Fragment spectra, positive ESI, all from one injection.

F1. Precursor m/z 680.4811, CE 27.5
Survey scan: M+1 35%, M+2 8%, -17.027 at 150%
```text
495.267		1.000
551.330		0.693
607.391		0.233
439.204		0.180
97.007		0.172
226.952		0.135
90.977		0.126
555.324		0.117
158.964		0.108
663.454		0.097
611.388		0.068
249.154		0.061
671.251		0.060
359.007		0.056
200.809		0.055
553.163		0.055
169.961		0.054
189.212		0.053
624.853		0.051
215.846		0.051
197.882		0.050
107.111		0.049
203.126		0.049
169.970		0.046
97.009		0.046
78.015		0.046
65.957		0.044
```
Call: Composition C42H67NO4P+; not identified further. This ion alone may not settle the call. It comes off at 1275 s.
Annotated peaks: 663.454 = C42H64O4P+ (loss of NH3); 551.330 = C34H48O4P+ (loss of C8H19N); 495.267 = C30H40O4P+ (loss of C12H27N); 439.204 = C26H32O4P+

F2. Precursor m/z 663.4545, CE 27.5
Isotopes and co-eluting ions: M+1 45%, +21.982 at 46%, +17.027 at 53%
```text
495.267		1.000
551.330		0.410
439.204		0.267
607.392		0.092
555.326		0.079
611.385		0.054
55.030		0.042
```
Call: Tris(2,4-di-tert-butylphenyl)phosphate, C42H63O4P, [M+H]+, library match (level 2). SMILES CC(C)(C)c1ccc(OP(=O)(Oc2ccc(C(C)(C)C)cc2C(C)(C)C)Oc2ccc(C(C)(C)C)cc2C(C)(C)C)c(C(C)(C)C)c1. (Organic acids and derivatives > Organic phosphoric acids and derivatives). It comes off at 1277 s.
Annotated peaks: 607.392 = C38H56O4P+ (loss of C4H8); 551.330 = C34H48O4P+ (loss of C8H16); 495.267 = C30H40O4P+ (loss of C12H24); 439.204 = C26H32O4P+

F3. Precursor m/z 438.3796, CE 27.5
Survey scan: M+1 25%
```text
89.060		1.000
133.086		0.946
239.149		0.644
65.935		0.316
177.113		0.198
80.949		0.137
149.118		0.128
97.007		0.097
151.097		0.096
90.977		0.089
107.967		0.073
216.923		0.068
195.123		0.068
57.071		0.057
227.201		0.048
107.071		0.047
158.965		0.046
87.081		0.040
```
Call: Likely formula C23H48O6 ([M+NH4]+, ion C23H52NO6+). Likely class: Organooxygen compounds. It comes off at 1279 s.
Structure candidates for C23H48O6 [M+NH4]+, most likely first: 2-[2-[2-[2-(2-tridecoxyethoxy)ethoxy]ethoxy]ethoxy]ethanol, CCCCCCCCCCCCCOCCOCCOCCOCCOCCO, p=0.30; CCCCCCCCCCCC(C)OCCOCCOCCOCCOCCO (in silico), p=0.07; other, p=0.63
Annotated peaks: 239.149 = C10H23O6+ (loss of C13H29N); 227.201 = C14H27O2+; 195.123 = C8H19O5+; 151.097 = C6H15O4+; 149.118 = C7H17O3+; 107.071 = C4H11O3+; 87.081 = C5H11O+; 57.071 = C4H9+

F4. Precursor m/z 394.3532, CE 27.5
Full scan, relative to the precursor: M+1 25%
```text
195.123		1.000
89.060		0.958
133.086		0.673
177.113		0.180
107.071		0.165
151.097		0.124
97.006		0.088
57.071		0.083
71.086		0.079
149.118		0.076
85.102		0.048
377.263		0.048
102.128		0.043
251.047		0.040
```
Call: Likely formula C21H44O5 ([M+NH4]+, ion C21H48NO5+). Likely class: Organooxygen compounds. It comes off at 1279 s.
Structure candidates for C21H44O5 [M+NH4]+, most likely first: 2-[2-[2-(2-tridecoxyethoxy)ethoxy]ethoxy]ethanol, CCCCCCCCCCCCCOCCOCCOCCOCCO, p=0.13; 2-[2-[2-(2-tridecan-7-yloxyethoxy)ethoxy]ethoxy]ethanol, CCCCCCC(CCCCCC)OCCOCCOCCOCCO, p=0.06; CCCCCCCCCCCC(C)OCCOCCOCCOCCO (in silico), p=0.04; other, p=0.77
Annotated peaks: 195.123 = C8H19O5+ (loss of C13H29N); 151.097 = C6H15O4+; 149.118 = C7H17O3+; 107.071 = C4H11O3+; 85.102 = C6H13+; 71.086 = C5H11+; 57.071 = C4H9+

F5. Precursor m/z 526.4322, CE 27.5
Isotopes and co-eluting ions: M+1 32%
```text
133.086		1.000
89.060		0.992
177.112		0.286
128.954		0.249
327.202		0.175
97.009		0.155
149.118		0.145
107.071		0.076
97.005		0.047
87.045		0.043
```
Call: Likely formula C27H56O8 ([M+NH4]+, ion C27H60NO8+). Likely class: Organooxygen compounds. It comes off at 1280 s.
Structure candidates for C27H56O8 [M+NH4]+, most likely first: CCCCCCCCCCCCCOCCOCCOCCOCCOCCOCCOCCO, p=0.27; CC(C)CCCCCCCCCCOCCOCCOCCOCCOCCOCCOCCO, p=0.07; CCCCCCCCCCCC(C)OCCOCCOCCOCCOCCOCCOCCO (in silico), p=0.04; other, p=0.62
Annotated peaks: 327.202 = C14H31O8+ (loss of C13H29N); 149.118 = C7H17O3+; 107.071 = C4H11O3+; 87.045 = C4H7O2+

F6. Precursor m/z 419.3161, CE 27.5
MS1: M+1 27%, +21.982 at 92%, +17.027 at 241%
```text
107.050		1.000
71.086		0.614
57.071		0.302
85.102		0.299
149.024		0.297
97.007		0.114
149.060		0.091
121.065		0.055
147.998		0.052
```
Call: Likely formula C26H42O4 ([M+H]+, ion C26H43O4+). It comes off at 1282 s.
Annotated peaks: 149.060 = C9H9O2+; 149.024 = C8H5O3+; 121.065 = C8H9O+; 107.050 = C7H7O+; 85.102 = C6H13+; 71.086 = C5H11+; 57.071 = C4H9+

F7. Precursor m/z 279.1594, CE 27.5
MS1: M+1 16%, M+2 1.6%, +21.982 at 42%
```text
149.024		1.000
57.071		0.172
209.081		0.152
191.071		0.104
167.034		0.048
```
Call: Likely formula C16H22O4 ([M+H]+, ion C16H23O4+). Likely class: Benzene and substituted derivatives. It comes off at 1284 s.
Structure candidates for C16H22O4 [M+H]+, most likely first: 2-O-pentan-2-yl 1-O-propyl benzene-1,2-dicarboxylate, CCCOC(=O)c1ccccc1C(=O)OC(C)CCC, p=0.06; Dibutyl phthalate, CCCCOC(=O)c1ccccc1C(=O)OCCCC, p=0.04; Diisobutyl phthalate, CC(C)COC(=O)c1ccccc1C(=O)OCC(C)C, p=0.03; other, p=0.87
Annotated peaks: 209.081 = C11H13O4+ (loss of C5H10); 191.071 = C11H11O3+ (loss of C5H12O); 167.034 = C8H7O4+ (loss of C8H16); 149.024 = C8H5O3+ (loss of C8H18O); 57.071 = C4H9+

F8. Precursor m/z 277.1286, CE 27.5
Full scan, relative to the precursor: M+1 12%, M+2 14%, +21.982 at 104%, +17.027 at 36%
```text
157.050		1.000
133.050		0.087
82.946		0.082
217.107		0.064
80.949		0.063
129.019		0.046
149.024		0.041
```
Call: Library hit: Triethyl citrate; C12H20O7; [M+H]+; C(C)OC(=O)CC(O)(CC(=O)OCC)C(=O)OCC. Compound class: Carboxylic acids and derivatives. It comes off at 1285 s.
Annotated peaks: 157.050 = C7H9O4+ (loss of C5H12O3); 133.050 = C5H9O4+ (loss of C7H12O3); 129.019 = C5H5O4+ (loss of C7H16O3)

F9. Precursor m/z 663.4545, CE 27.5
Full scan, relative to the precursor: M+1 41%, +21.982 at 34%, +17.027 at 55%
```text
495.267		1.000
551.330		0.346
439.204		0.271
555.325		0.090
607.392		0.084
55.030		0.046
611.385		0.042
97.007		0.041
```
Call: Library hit: Tris(2,4-di-tert-butylphenyl)phosphate; C42H63O4P; [M+H]+; CC(C)(C)c1ccc(OP(=O)(Oc2ccc(C(C)(C)C)cc2C(C)(C)C)Oc2ccc(C(C)(C)C)cc2C(C)(C)C)c(C(C)(C)C)c1. Compound class: Organic acids and derivatives / Organic phosphoric acids and derivatives. It comes off at 1287 s.
Annotated peaks: 607.392 = C38H56O4P+ (loss of C4H8); 551.330 = C34H48O4P+ (loss of C8H16); 495.267 = C30H40O4P+ (loss of C12H24); 439.204 = C26H32O4P+

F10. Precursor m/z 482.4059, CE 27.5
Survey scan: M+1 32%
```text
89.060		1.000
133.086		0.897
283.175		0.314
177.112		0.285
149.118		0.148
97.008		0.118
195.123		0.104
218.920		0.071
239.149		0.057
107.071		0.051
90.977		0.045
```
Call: Likely formula C25H52O7 ([M+NH4]+, ion C25H56NO7+). Likely class: Organooxygen compounds. It comes off at 1288 s.
Structure candidates for C25H52O7 [M+NH4]+, most likely first: CCCCCCCCCCCCCOCCOCCOCCOCCOCCOCCO, p=0.27; CCCCCCCCCCCC(C)OCCOCCOCCOCCOCCOCCO (in silico), p=0.08; other, p=0.65
Annotated peaks: 283.175 = C12H27O7+ (loss of C13H29N); 239.149 = C10H23O6+; 195.123 = C8H19O5+; 149.118 = C7H17O3+; 107.071 = C4H11O3+

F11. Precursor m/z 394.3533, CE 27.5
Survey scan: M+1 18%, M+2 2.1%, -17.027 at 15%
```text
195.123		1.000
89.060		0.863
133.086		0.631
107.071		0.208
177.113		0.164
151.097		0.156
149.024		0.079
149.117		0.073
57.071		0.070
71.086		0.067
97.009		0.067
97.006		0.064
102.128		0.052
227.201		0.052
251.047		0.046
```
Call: Likely formula C21H44O5 ([M+NH4]+, ion C21H48NO5+). Likely class: Organooxygen compounds. It comes off at 1290 s.
Structure candidates for C21H44O5 [M+NH4]+, most likely first: 2-[2-[2-(2-tridecoxyethoxy)ethoxy]ethoxy]ethanol, CCCCCCCCCCCCCOCCOCCOCCOCCO, p=0.13; 2-[2-[2-(2-tridecan-7-yloxyethoxy)ethoxy]ethoxy]ethanol, CCCCCCC(CCCCCC)OCCOCCOCCOCCO, p=0.06; CCCCCCCCCCCC(C)OCCOCCOCCOCCO (in silico), p=0.04; other, p=0.77
Annotated peaks: 195.123 = C8H19O5+ (loss of C13H29N); 151.097 = C6H15O4+; 149.117 = C7H17O3+; 107.071 = C4H11O3+; 71.086 = C5H11+; 57.071 = C4H9+

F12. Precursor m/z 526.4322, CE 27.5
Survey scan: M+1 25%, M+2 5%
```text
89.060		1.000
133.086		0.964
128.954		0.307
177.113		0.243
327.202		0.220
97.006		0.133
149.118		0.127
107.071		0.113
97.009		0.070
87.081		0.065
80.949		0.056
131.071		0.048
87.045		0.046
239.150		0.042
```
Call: Likely formula C27H56O8 ([M+NH4]+, ion C27H60NO8+). Likely class: Organooxygen compounds. It comes off at 1291 s.
Structure candidates for C27H56O8 [M+NH4]+, most likely first: CCCCCCCCCCCCCOCCOCCOCCOCCOCCOCCOCCO, p=0.27; CC(C)CCCCCCCCCCOCCOCCOCCOCCOCCOCCOCCO, p=0.07; CCCCCCCCCCCC(C)OCCOCCOCCOCCOCCOCCOCCO (in silico), p=0.04; other, p=0.62
Annotated peaks: 327.202 = C14H31O8+ (loss of C13H29N); 239.150 = C10H23O6+; 149.118 = C7H17O3+; 131.071 = C6H11O3+; 107.071 = C4H11O3+; 87.081 = C5H11O+; 87.045 = C4H7O2+

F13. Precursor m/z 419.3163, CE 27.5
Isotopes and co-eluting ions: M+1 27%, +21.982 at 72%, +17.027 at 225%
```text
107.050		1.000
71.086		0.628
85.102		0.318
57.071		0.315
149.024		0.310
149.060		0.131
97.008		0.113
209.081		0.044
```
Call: Likely formula C26H42O4 ([M+H]+, ion C26H43O4+). It comes off at 1293 s.
Annotated peaks: 209.081 = C11H13O4+; 149.060 = C9H9O2+; 149.024 = C8H5O3+; 107.050 = C7H7O+; 85.102 = C6H13+; 71.086 = C5H11+; 57.071 = C4H9+

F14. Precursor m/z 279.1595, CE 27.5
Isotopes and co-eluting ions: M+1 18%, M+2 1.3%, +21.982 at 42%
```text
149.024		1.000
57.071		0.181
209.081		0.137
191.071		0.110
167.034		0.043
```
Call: Likely formula C16H22O4 ([M+H]+, ion C16H23O4+). Likely class: Benzene and substituted derivatives. It comes off at 1294 s.
Structure candidates for C16H22O4 [M+H]+, most likely first: 2-O-pentan-2-yl 1-O-propyl benzene-1,2-dicarboxylate, CCCOC(=O)c1ccccc1C(=O)OC(C)CCC, p=0.06; Dibutyl phthalate, CCCCOC(=O)c1ccccc1C(=O)OCCCC, p=0.04; Diisobutyl phthalate, CC(C)COC(=O)c1ccccc1C(=O)OCC(C)C, p=0.03; other, p=0.87
Annotated peaks: 209.081 = C11H13O4+ (loss of C5H10); 191.071 = C11H11O3+ (loss of C5H12O); 167.034 = C8H7O4+ (loss of C8H16); 149.024 = C8H5O3+ (loss of C8H18O); 57.071 = C4H9+

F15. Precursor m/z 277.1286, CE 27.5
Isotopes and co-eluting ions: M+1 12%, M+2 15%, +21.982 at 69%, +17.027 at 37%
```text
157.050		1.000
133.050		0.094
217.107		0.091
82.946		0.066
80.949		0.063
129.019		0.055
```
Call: C12H20O7, seen as [M+H]+. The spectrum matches Triethyl citrate, CCOC(=O)CC(O)(CC(=O)OCC)C(=O)OCC (MSI level 2). Class: Organic acids and derivatives > Carboxylic acids and derivatives. It comes off at 1295 s.
Annotated peaks: 157.050 = C7H9O4+ (loss of C5H12O3); 133.050 = C5H9O4+ (loss of C7H12O3); 129.019 = C5H5O4+ (loss of C7H16O3)

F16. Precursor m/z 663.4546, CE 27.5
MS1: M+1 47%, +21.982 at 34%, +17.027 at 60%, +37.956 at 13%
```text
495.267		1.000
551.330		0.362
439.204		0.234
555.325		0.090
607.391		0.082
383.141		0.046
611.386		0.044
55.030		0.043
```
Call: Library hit: Tris(2,4-di-tert-butylphenyl)phosphate; C42H63O4P; [M+H]+; CC(C)(C)c1ccc(OP(=O)(Oc2ccc(C(C)(C)C)cc2C(C)(C)C)Oc2ccc(C(C)(C)C)cc2C(C)(C)C)c(C(C)(C)C)c1. (Organic acids and derivatives / Organic phosphoric acids and derivatives). It comes off at 1299 s.
Annotated peaks: 607.391 = C38H56O4P+ (loss of C4H8); 551.330 = C34H48O4P+ (loss of C8H16); 495.267 = C30H40O4P+ (loss of C12H24); 439.204 = C26H32O4P+; 383.141 = C22H24O4P+

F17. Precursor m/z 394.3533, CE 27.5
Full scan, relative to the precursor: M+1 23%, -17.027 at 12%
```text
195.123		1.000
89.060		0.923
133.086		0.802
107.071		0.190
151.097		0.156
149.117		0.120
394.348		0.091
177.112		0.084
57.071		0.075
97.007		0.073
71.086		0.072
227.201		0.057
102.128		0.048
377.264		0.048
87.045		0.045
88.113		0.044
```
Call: Likely formula C21H44O5 ([M+NH4]+, ion C21H48NO5+). Likely class: Organooxygen compounds. It comes off at 1301 s.
Structure candidates for C21H44O5 [M+NH4]+, most likely first: 2-[2-[2-(2-tridecoxyethoxy)ethoxy]ethoxy]ethanol, CCCCCCCCCCCCCOCCOCCOCCOCCO, p=0.13; 2-[2-[2-(2-tridecan-7-yloxyethoxy)ethoxy]ethoxy]ethanol, CCCCCCC(CCCCCC)OCCOCCOCCOCCO, p=0.06; CCCCCCCCCCCC(C)OCCOCCOCCOCCO (in silico), p=0.04; other, p=0.77
Annotated peaks: 195.123 = C8H19O5+ (loss of C13H29N); 151.097 = C6H15O4+; 149.117 = C7H17O3+; 107.071 = C4H11O3+; 87.045 = C4H7O2+; 71.086 = C5H11+; 57.071 = C4H9+

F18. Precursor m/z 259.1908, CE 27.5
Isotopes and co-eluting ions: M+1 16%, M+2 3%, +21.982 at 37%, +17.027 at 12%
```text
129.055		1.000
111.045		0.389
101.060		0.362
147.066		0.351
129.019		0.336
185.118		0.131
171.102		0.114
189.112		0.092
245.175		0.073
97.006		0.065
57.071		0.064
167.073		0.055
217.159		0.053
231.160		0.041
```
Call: Composition C14H27O4+; not identified further. Likely class: Fatty Acyls. It comes off at 1301 s.
Annotated peaks: 245.175 = C13H25O4+ (loss of CH2); 231.160 = C12H23O4+ (loss of C2H4); 189.112 = C9H17O4+ (loss of C5H10); 185.118 = C10H17O3+ (loss of C4H10O); 171.102 = C9H15O3+ (loss of C5H12O); 147.066 = C6H11O4+ (loss of C8H16); 129.055 = C6H9O3+ (loss of C8H18O); 111.045 = C6H7O2+ (loss of C8H20O2); 101.060 = C5H9O2+ (loss of C9H18O2); 57.071 = C4H9+

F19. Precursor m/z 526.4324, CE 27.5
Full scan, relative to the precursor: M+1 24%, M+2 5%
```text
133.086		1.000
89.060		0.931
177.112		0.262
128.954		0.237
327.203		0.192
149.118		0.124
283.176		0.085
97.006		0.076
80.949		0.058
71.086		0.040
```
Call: Likely formula C27H56O8 ([M+NH4]+, ion C27H60NO8+). Likely class: Organooxygen compounds. It comes off at 1301 s.
Structure candidates for C27H56O8 [M+NH4]+, most likely first: CCCCCCCCCCCCCOCCOCCOCCOCCOCCOCCOCCO, p=0.27; CC(C)CCCCCCCCCCOCCOCCOCCOCCOCCOCCOCCO, p=0.07; CCCCCCCCCCCC(C)OCCOCCOCCOCCOCCOCCOCCO (in silico), p=0.04; other, p=0.62
Annotated peaks: 327.203 = C14H31O8+ (loss of C13H29N); 283.176 = C12H27O7+; 149.118 = C7H17O3+; 71.086 = C5H11+

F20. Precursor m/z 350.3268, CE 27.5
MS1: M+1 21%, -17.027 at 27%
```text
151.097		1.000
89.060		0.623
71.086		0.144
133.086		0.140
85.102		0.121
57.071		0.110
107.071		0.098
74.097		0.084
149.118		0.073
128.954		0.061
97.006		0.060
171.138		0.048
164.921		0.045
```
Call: Likely formula C19H40O4 ([M+NH4]+, ion C19H44NO4+). Likely class: Organooxygen compounds. It comes off at 1301 s.
Structure candidates for C19H40O4 [M+NH4]+, most likely first: 2-[2-(2-tridecoxyethoxy)ethoxy]ethanol, CCCCCCCCCCCCCOCCOCCOCCO, p=0.50; 2-[2-(2-tridecan-2-yloxyethoxy)ethoxy]ethanol, CCCCCCCCCCCC(C)OCCOCCOCCO, p=0.07; 2-[2-[2-(11-methyldodecoxy)ethoxy]ethoxy]ethanol, CC(C)CCCCCCCCCCOCCOCCOCCO, p=0.03; other, p=0.40
Annotated peaks: 171.138 = C10H19O2+ (loss of C9H25NO2); 151.097 = C6H15O4+ (loss of C13H29N); 149.118 = C7H17O3+; 107.071 = C4H11O3+; 85.102 = C6H13+; 71.086 = C5H11+; 57.071 = C4H9+

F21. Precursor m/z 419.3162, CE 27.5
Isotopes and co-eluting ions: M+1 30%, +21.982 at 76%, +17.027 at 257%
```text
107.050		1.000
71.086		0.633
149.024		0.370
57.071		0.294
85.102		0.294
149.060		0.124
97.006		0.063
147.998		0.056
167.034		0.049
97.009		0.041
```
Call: Likely formula C26H42O4 ([M+H]+, ion C26H43O4+). It comes off at 1303 s.
Annotated peaks: 167.034 = C8H7O4+; 149.060 = C9H9O2+; 149.024 = C8H5O3+; 107.050 = C7H7O+; 85.102 = C6H13+; 71.086 = C5H11+; 57.071 = C4H9+

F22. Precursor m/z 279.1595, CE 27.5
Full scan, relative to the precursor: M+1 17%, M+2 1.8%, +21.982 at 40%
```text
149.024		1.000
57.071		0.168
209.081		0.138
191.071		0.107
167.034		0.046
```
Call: Likely formula C16H22O4 ([M+H]+, ion C16H23O4+). Likely class: Benzene and substituted derivatives. It comes off at 1305 s.
Structure candidates for C16H22O4 [M+H]+, most likely first: 2-O-pentan-2-yl 1-O-propyl benzene-1,2-dicarboxylate, CCCOC(=O)c1ccccc1C(=O)OC(C)CCC, p=0.06; Dibutyl phthalate, CCCCOC(=O)c1ccccc1C(=O)OCCCC, p=0.04; Diisobutyl phthalate, CC(C)COC(=O)c1ccccc1C(=O)OCC(C)C, p=0.03; other, p=0.87
Annotated peaks: 209.081 = C11H13O4+ (loss of C5H10); 191.071 = C11H11O3+ (loss of C5H12O); 167.034 = C8H7O4+ (loss of C8H16); 149.024 = C8H5O3+ (loss of C8H18O); 57.071 = C4H9+

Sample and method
Organism: Homo sapiens
Instrument: Thermo Q Exactive Orbitrap
Preparation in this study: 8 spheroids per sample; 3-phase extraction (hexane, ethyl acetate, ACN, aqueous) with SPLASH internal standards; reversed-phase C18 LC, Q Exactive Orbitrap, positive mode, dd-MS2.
Time: day 0
Method: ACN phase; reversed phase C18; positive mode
Material: Adipocyte spheroids
Extract: ACN phase
Treatment: adipogenic differentiation cocktail
Strain: TERT-hWA
Project: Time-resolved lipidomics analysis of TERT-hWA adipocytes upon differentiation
